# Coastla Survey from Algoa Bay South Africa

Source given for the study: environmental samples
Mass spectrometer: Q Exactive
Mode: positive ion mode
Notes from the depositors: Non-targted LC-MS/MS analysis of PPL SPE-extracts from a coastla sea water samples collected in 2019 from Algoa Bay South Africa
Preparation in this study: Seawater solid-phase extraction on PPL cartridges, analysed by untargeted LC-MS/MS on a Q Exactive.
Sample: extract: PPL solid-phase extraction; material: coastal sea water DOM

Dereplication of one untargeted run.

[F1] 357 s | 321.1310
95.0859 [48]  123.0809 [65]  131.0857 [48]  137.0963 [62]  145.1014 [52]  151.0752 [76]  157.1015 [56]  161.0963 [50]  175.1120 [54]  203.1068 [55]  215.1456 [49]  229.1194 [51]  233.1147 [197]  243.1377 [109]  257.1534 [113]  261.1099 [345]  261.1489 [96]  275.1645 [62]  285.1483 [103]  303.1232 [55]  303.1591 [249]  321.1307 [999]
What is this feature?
Likely formula C15H22O6 ([M+Na]+, ion C15H22NaO6+).
Annotated peaks: 95.0859 C7H11+; 123.0809 C8H11O+ (loss of C7H11NaO5); 131.0857 C10H11+ (loss of C5H11NaO6); 137.0963 C9H13O+ (loss of C6H9NaO5); 145.1014 C11H13+ (loss of C4H9NaO6); 151.0752 C9H11O2+ (loss of C6H11NaO4); 157.1015 C12H13+ (loss of C3H9NaO6); 161.0963 C11H13O+ (loss of C4H9NaO5); 175.1120 C12H15O+ (loss of C3H7NaO5); 203.1068 C13H15O2+ (loss of C2H7NaO4); 233.1147 C12H18NaO3+ (loss of C3H4O3); 261.1099 C13H18NaO4+ (loss of C2H4O2); 321.1307 C15H22NaO6+ (precursor)

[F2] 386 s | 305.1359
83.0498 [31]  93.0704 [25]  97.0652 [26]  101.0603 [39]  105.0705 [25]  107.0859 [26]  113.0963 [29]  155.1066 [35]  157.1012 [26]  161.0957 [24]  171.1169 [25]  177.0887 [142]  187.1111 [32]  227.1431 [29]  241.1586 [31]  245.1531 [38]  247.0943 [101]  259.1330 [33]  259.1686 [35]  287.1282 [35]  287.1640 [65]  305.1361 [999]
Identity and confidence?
Likely formula C15H22O5 ([M+Na]+, ion C15H22NaO5+).
Annotated peaks: 83.0498 C5H7O+; 93.0704 C7H9+; 97.0652 C6H9O+; 101.0603 C5H9O2+; 105.0705 C8H9+; 107.0859 C8H11+ (loss of C7H11NaO5); 113.0963 C7H13O+ (loss of C8H9NaO4); 155.1066 C9H15O2+ (loss of C6H7NaO3); 157.1012 C12H13+ (loss of C3H9NaO5); 161.0957 C11H13O+ (loss of C4H9NaO4); 171.1169 C13H15+ (loss of C2H7NaO5); 177.0887 C9H14NaO2+ (loss of C6H8O3); 247.0943 C12H16NaO4+ (loss of C3H6O); 305.1361 C15H22NaO5+ (precursor)

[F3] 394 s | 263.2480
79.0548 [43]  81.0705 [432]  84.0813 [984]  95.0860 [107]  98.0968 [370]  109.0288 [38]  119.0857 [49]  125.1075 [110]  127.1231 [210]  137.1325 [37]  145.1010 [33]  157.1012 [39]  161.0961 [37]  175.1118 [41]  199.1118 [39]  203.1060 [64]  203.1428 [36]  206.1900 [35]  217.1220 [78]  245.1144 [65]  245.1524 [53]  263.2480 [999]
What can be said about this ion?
The ion is C17H31N2+.
Annotated peaks: 79.0548 C6H7+ (loss of C11H24N2); 81.0705 C6H9+ (loss of C11H22N2); 84.0813 C5H10N+ (loss of C12H21N); 95.0860 C7H11+ (loss of C10H20N2); 98.0968 C6H12N+ (loss of C11H19N); 119.0857 C9H11+ (loss of C8H20N2); 125.1075 C7H13N2+ (loss of C10H18); 127.1231 C7H15N2+ (loss of C10H16); 263.2480 C17H31N2+ (precursor)

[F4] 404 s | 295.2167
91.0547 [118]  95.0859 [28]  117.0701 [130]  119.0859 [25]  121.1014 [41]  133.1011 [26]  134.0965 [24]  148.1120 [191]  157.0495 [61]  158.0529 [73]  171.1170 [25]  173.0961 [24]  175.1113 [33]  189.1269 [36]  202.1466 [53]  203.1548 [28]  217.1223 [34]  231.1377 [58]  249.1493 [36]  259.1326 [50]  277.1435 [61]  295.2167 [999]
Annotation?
The ion is C20H27N2+.
Annotated peaks: 91.0547 C7H7+; 95.0859 C7H11+; 117.0701 C9H9+ (loss of C11H18N2); 119.0859 C9H11+ (loss of C11H16N2); 121.1014 C9H13+ (loss of C11H14N2); 134.0965 C9H12N+ (loss of C11H15N); 148.1120 C10H14N+ (loss of C10H13N); 171.1170 C13H15+ (loss of C7H12N2); 202.1466 C13H18N2+•; 203.1548 C13H19N2+ (loss of C7H8); 295.2167 C20H27N2+ (precursor)

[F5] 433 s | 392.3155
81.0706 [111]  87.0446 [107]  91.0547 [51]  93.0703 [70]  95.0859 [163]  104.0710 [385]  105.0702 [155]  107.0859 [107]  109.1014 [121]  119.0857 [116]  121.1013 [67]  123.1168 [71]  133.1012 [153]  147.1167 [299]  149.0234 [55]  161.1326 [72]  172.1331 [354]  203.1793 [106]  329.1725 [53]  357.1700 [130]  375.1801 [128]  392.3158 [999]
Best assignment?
The ion is C24H42NO3+.
Annotated peaks: 81.0706 C6H9+; 87.0446 C4H7O2+; 91.0547 C7H7+; 93.0703 C7H9+; 95.0859 C7H11+; 104.0710 C4H10NO2+; 105.0702 C8H9+; 107.0859 C8H11+; 109.1014 C8H13+; 119.0857 C9H11+; 121.1013 C9H13+; 123.1168 C9H15+; 147.1167 C11H15+; 149.0234 C8H5O3+; 161.1326 C12H17+; 172.1331 C9H18NO2+; 203.1793 C15H23+ (loss of C9H19NO3); 392.3158 C24H42NO3+ (precursor)

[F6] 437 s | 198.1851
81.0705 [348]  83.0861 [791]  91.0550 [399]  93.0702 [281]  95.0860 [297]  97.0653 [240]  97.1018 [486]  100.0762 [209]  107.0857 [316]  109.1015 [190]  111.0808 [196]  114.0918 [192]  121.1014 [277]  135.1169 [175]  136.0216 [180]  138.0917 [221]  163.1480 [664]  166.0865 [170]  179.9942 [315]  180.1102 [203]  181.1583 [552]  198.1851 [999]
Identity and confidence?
The ion is C12H24NO+.
Annotated peaks: 81.0705 C6H9+ (loss of C6H15NO); 83.0861 C6H11+ (loss of C6H13NO); 91.0550 C7H7+ (loss of C5H17NO); 93.0702 C7H9+ (loss of C5H15NO); 95.0860 C7H11+ (loss of C5H13NO); 97.0653 C6H9O+ (loss of C6H15N); 97.1018 C7H13+ (loss of C5H11NO); 100.0762 C5H10NO+ (loss of C7H14); 107.0857 C8H11+ (loss of C4H13NO); 109.1015 C8H13+ (loss of C4H11NO); 111.0808 C7H11O+ (loss of C5H13N); 114.0918 C6H12NO+ (loss of C6H12); 121.1014 C9H13+ (loss of C3H11NO); 135.1169 C10H15+ (loss of C2H9NO); 163.1480 C12H19+ (loss of H2O + NH3); 181.1583 C12H21O+ (loss of NH3); 198.1851 C12H24NO+ (precursor)

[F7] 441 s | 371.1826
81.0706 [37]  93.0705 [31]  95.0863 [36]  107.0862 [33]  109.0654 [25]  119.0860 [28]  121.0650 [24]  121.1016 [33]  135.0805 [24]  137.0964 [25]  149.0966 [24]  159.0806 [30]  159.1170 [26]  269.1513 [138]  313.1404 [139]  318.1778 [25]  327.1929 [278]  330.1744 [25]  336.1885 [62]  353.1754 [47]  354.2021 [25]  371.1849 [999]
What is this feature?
Likely formula C20H28O5 ([M+Na]+, ion C20H28NaO5+).
Annotated peaks: 81.0706 C6H9+; 93.0705 C7H9+; 95.0863 C7H11+; 107.0862 C8H11+; 109.0654 C7H9O+; 119.0860 C9H11+; 121.0650 C8H9O+; 121.1016 C9H13+; 135.0805 C9H11O+; 137.0964 C9H13O+; 149.0966 C10H13O+; 159.0806 C11H11O+; 159.1170 C12H15+; 269.1513 C16H22NaO2+ (loss of C4H6O3); 327.1929 C19H28NaO3+ (loss of CO2); 371.1849 C20H28NaO5+ (precursor)

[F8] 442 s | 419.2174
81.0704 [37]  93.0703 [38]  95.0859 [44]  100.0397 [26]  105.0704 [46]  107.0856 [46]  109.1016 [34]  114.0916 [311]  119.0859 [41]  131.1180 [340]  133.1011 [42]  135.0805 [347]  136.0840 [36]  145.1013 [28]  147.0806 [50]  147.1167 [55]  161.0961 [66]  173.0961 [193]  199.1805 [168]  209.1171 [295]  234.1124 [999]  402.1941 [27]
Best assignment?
Likely formula C22H27NO6 ([M+NH4]+, ion C22H31N2O6+). Class: Benzene and substituted derivatives.
Possible structures for C22H27NO6 [M+NH4]+ (probability): CC(C)(c1ccc(OCC(O)CO)cc1)c1ccc(OCC2CNC(=O)O2)cc1 (in silico) (0.19); none of these (0.81)
Annotated peaks: 95.0859 C7H11+; 105.0704 C8H9+; 107.0856 C8H11+; 114.0916 C6H12NO+; 119.0859 C9H11+; 131.1180 C6H15N2O+; 135.0805 C9H11O+; 147.0806 C10H11O+; 147.1167 C11H15+; 161.0961 C11H13O+; 173.0961 C12H13O+; 199.1805 C11H23N2O+; 209.1171 C12H17O3+; 234.1124 C13H16NO3+ (loss of C9H15NO3)

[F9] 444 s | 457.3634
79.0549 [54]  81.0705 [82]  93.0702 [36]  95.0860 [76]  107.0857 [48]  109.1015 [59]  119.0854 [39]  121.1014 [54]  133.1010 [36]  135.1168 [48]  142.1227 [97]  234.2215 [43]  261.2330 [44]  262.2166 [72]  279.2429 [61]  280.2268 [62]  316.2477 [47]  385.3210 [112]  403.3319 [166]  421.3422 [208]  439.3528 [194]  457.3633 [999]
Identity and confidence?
Likely formula C25H48N2O5 ([M+H]+, ion C25H49N2O5+).
Annotated peaks: 79.0549 C6H7+; 81.0705 C6H9+; 93.0702 C7H9+; 95.0860 C7H11+; 107.0857 C8H11+; 109.1015 C8H13+; 119.0854 C9H11+; 121.1014 C9H13+; 135.1168 C10H15+; 142.1227 C8H16NO+; 234.2215 C16H28N+; 279.2429 C17H31N2O+ (loss of C8H18O4); 280.2268 C17H30NO2+ (loss of C8H19NO3); 403.3319 C25H43N2O2+ (loss of 3 H2O); 421.3422 C25H45N2O3+ (loss of 2 H2O); 439.3528 C25H47N2O4+ (loss of H2O); 457.3633 C25H49N2O5+ (precursor)

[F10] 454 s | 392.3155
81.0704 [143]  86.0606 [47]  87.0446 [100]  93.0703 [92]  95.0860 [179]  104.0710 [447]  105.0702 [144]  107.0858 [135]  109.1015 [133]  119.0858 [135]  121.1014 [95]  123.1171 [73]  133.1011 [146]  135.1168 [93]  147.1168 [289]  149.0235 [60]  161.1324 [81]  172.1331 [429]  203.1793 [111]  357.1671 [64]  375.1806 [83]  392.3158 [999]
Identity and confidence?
The ion is C24H42NO3+.
Annotated peaks: 81.0704 C6H9+; 86.0606 C4H8NO+; 87.0446 C4H7O2+; 93.0703 C7H9+; 95.0860 C7H11+; 104.0710 C4H10NO2+; 105.0702 C8H9+; 107.0858 C8H11+; 109.1015 C8H13+; 119.0858 C9H11+; 121.1014 C9H13+; 123.1171 C9H15+; 135.1168 C10H15+; 147.1168 C11H15+; 149.0235 C8H5O3+; 161.1324 C12H17+; 172.1331 C9H18NO2+; 203.1793 C15H23+ (loss of C9H19NO3); 392.3158 C24H42NO3+ (precursor)

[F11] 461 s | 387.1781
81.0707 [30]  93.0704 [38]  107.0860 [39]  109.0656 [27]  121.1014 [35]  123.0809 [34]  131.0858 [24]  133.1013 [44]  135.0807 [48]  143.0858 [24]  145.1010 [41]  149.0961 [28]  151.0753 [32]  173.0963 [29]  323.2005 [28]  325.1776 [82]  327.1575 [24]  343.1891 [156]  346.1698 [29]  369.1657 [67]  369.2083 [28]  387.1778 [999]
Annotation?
Likely formula C20H28O6 ([M+Na]+, ion C20H28NaO6+).
Annotated peaks: 81.0707 C6H9+; 93.0704 C7H9+; 107.0860 C8H11+; 109.0656 C7H9O+; 121.1014 C9H13+; 123.0809 C8H11O+; 131.0858 C10H11+; 135.0807 C9H11O+; 143.0858 C11H11+; 145.1010 C11H13+; 149.0961 C10H13O+; 151.0753 C9H11O2+; 173.0963 C12H13O+; 325.1776 C19H26NaO3+ (loss of CH2O3); 327.1575 C18H24NaO4+ (loss of C2H4O2); 343.1891 C19H28NaO4+ (loss of CO2); 387.1778 C20H28NaO6+ (precursor)

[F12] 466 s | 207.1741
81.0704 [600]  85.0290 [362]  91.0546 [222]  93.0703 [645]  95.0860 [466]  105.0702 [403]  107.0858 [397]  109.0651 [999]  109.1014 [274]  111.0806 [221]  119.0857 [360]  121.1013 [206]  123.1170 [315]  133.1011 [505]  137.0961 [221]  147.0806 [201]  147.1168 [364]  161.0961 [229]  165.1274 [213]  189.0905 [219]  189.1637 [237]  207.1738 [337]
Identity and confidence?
The ion is C14H23O+.
Annotated peaks: 81.0704 C6H9+ (loss of C8H14O); 91.0546 C7H7+ (loss of C7H16O); 93.0703 C7H9+ (loss of C7H14O); 95.0860 C7H11+ (loss of C7H12O); 105.0702 C8H9+ (loss of C6H14O); 107.0858 C8H11+ (loss of C6H12O); 109.0651 C7H9O+ (loss of C7H14); 109.1014 C8H13+ (loss of C6H10O); 111.0806 C7H11O+ (loss of C7H12); 119.0857 C9H11+ (loss of C5H12O); 121.1013 C9H13+ (loss of C5H10O); 123.1170 C9H15+ (loss of C5H8O); 137.0961 C9H13O+ (loss of C5H10); 147.1168 C11H15+ (loss of C3H8O); 165.1274 C11H17O+ (loss of C3H6); 189.1637 C14H21+ (loss of H2O); 207.1738 C14H23O+ (precursor)

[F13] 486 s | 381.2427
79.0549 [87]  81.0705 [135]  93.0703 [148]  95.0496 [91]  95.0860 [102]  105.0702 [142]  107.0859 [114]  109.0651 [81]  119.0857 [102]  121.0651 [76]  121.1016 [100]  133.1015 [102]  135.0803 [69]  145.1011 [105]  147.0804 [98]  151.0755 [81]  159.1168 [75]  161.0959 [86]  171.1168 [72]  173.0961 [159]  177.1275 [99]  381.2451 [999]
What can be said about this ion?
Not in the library, but it fragments like Gestodene (C#CC1(O)C=CC2C3CCC4=CC(=O)CCC4C3CCC21CC) offset by +70.0419 = +C4H6O. So [M+H]+ of C25H32O3. The link is tentative.
Annotated peaks: 79.0549 C6H7+; 81.0705 C6H9+; 93.0703 C7H9+; 95.0860 C7H11+; 105.0702 C8H9+; 107.0859 C8H11+; 109.0651 C7H9O+; 119.0857 C9H11+; 121.0651 C8H9O+; 121.1016 C9H13+; 135.0803 C9H11O+; 145.1011 C11H13+; 147.0804 C10H11O+; 151.0755 C9H11O2+; 159.1168 C12H15+; 161.0959 C11H13O+; 171.1168 C13H15+; 173.0961 C12H13O+; 177.1275 C12H17O+; 381.2451 C25H33O3+ (precursor)

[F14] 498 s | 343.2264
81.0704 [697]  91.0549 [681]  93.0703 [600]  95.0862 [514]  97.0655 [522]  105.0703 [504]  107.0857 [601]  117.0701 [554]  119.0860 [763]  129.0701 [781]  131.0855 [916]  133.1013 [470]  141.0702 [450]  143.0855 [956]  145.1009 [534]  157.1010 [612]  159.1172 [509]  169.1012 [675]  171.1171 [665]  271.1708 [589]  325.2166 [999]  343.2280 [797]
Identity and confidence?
The ion is C22H31O3+.
Annotated peaks: 81.0704 C6H9+; 91.0549 C7H7+; 93.0703 C7H9+; 95.0862 C7H11+; 97.0655 C6H9O+; 105.0703 C8H9+; 107.0857 C8H11+; 117.0701 C9H9+; 119.0860 C9H11+; 129.0701 C10H9+; 131.0855 C10H11+; 141.0702 C11H9+; 143.0855 C11H11+; 145.1009 C11H13+ (loss of C11H18O3); 157.1010 C12H13+ (loss of C10H18O3); 159.1172 C12H15+ (loss of C10H16O3); 169.1012 C13H13+ (loss of C9H18O3); 171.1171 C13H15+ (loss of C9H16O3); 271.1708 C18H23O2+ (loss of C4H8O); 325.2166 C22H29O2+ (loss of H2O); 343.2280 C22H31O3+ (precursor)

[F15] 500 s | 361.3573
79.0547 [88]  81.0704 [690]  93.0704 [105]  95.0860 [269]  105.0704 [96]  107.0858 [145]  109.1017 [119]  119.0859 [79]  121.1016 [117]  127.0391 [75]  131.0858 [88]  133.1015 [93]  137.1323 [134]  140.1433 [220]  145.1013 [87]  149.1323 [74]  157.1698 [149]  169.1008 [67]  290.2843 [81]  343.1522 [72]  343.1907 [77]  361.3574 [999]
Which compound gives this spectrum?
Likely formula C24H44N2 ([M+H]+, ion C24H45N2+).
Possible structures for C24H44N2 [M+H]+ (probability): CC(C)=CCCC(C)=CCCC(C)=CCN(CC=C(C)C)CCCCN (in silico) (0.21); none of these (0.79)
Annotated peaks: 79.0547 C6H7+; 81.0704 C6H9+; 93.0704 C7H9+; 95.0860 C7H11+; 105.0704 C8H9+; 107.0858 C8H11+; 109.1017 C8H13+; 119.0859 C9H11+; 121.1016 C9H13+; 131.0858 C10H11+; 137.1323 C10H17+; 140.1433 C9H18N+; 145.1013 C11H13+; 149.1323 C11H17+; 157.1698 C9H21N2+; 290.2843 C20H36N+ (loss of C4H9N); 361.3574 C24H45N2+ (precursor)

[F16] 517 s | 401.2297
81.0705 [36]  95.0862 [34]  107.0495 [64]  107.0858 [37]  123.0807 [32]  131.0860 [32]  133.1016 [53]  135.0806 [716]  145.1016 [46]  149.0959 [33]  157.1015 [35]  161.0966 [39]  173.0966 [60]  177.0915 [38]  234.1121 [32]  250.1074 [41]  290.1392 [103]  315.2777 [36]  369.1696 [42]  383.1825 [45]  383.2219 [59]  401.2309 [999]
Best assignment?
Likely formula C22H34O5 ([M+Na]+, ion C22H34NaO5+).
Annotated peaks: 81.0705 C6H9+; 95.0862 C7H11+; 107.0495 C7H7O+; 107.0858 C8H11+; 123.0807 C8H11O+; 131.0860 C10H11+; 135.0806 C9H11O+; 145.1016 C11H13+; 149.0959 C10H13O+; 157.1015 C12H13+; 161.0966 C11H13O+; 173.0966 C12H13O+; 177.0915 C11H13O2+; 401.2309 C22H34NaO5+ (precursor)

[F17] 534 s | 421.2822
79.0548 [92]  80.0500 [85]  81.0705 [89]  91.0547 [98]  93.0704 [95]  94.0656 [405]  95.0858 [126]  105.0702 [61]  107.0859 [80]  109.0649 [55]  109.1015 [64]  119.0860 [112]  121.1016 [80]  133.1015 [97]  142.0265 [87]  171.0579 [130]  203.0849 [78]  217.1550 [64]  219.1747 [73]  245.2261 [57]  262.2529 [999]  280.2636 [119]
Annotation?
Likely formula C20H41N2O5P ([M+H]+, ion C20H42N2O5P+). Class: Organic phosphoric acids and derivatives.
Possible structures for C20H41N2O5P [M+H]+ (probability): CCCCCCCCCC=CCCC=CC(O)C(N)COP(=O)(O)OCCN (in silico) (0.16); none of these (0.84)
Annotated peaks: 79.0548 C6H7+; 80.0500 C5H6N+; 81.0705 C6H9+; 91.0547 C7H7+; 93.0704 C7H9+; 94.0656 C6H8N+; 95.0858 C7H11+; 105.0702 C8H9+; 107.0859 C8H11+; 109.0649 C7H9O+; 109.1015 C8H13+; 119.0860 C9H11+; 121.1016 C9H13+; 142.0265 C2H9NO4P+; 219.1747 C15H23O+; 245.2261 C18H29+ (loss of C2H13N2O5P); 262.2529 C18H32N+ (loss of C2H10NO5P); 280.2636 C18H34NO+ (loss of C2H8NO4P)

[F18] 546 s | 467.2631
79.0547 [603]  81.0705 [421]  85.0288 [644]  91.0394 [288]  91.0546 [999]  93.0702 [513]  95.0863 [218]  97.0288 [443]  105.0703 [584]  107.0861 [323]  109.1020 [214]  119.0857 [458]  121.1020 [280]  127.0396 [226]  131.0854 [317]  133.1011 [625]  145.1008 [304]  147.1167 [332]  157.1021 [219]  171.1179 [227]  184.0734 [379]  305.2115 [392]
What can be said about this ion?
Formula C25H38O8 ([M+H]+), rings plus double bonds: 7. No structure assigned.
Annotated peaks: 79.0547 C6H7+; 81.0705 C6H9+; 85.0288 C4H5O2+; 91.0394 C3H7O3+; 91.0546 C7H7+; 93.0702 C7H9+; 95.0863 C7H11+; 97.0288 C5H5O2+; 105.0703 C8H9+; 107.0861 C8H11+; 109.1020 C8H13+; 119.0857 C9H11+; 121.1020 C9H13+; 127.0396 C6H7O3+; 131.0854 C10H11+; 145.1008 C11H13+; 147.1167 C11H15+; 157.1021 C12H13+; 171.1179 C13H15+; 184.0734 C9H12O4+•; 305.2115 C19H29O3+ (loss of C6H10O5)

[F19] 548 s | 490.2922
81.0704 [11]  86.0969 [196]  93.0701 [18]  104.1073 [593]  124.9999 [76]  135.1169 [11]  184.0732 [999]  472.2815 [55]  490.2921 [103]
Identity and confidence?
lysophosphatidylcholine; LPC 16:3; C24H44NO7P; [M+H]+. The chain is known only by its carbons and double bonds.
Annotated peaks: 86.0969 C5H12N+; 104.1073 C5H14NO+; 124.9999 C2H6O4P+; 184.0732 C5H15NO4P+; 490.2921 C24H45NO7P+ (precursor)

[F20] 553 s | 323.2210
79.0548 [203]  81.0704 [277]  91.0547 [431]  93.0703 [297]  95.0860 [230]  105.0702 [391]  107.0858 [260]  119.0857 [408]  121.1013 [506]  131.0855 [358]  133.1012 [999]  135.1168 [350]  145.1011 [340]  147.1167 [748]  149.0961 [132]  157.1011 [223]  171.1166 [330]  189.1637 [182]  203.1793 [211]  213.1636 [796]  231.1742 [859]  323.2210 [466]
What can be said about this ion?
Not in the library, but it fragments like Dihydrotestosterone (CC12CCC3C(CCC4CC(=O)CCC43C)C1CCC2O) offset by +31.9898 = +O2. Formula C19H30O4, [M+H]+. Treat the relationship as a lead only.
Annotated peaks: 79.0548 C6H7+; 81.0704 C6H9+; 91.0547 C7H7+; 93.0703 C7H9+; 95.0860 C7H11+; 105.0702 C8H9+; 107.0858 C8H11+; 119.0857 C9H11+; 121.1013 C9H13+; 131.0855 C10H11+ (loss of C9H20O4); 135.1168 C10H15+ (loss of C9H16O4); 145.1011 C11H13+ (loss of C8H18O4); 147.1167 C11H15+ (loss of C8H16O4); 157.1011 C12H13+ (loss of C7H18O4); 171.1166 C13H15+ (loss of C6H16O4); 189.1637 C14H21+ (loss of C5H10O4); 203.1793 C15H23+ (loss of C4H8O4); 213.1636 C16H21+ (loss of C3H10O4); 323.2210 C19H31O4+ (precursor)
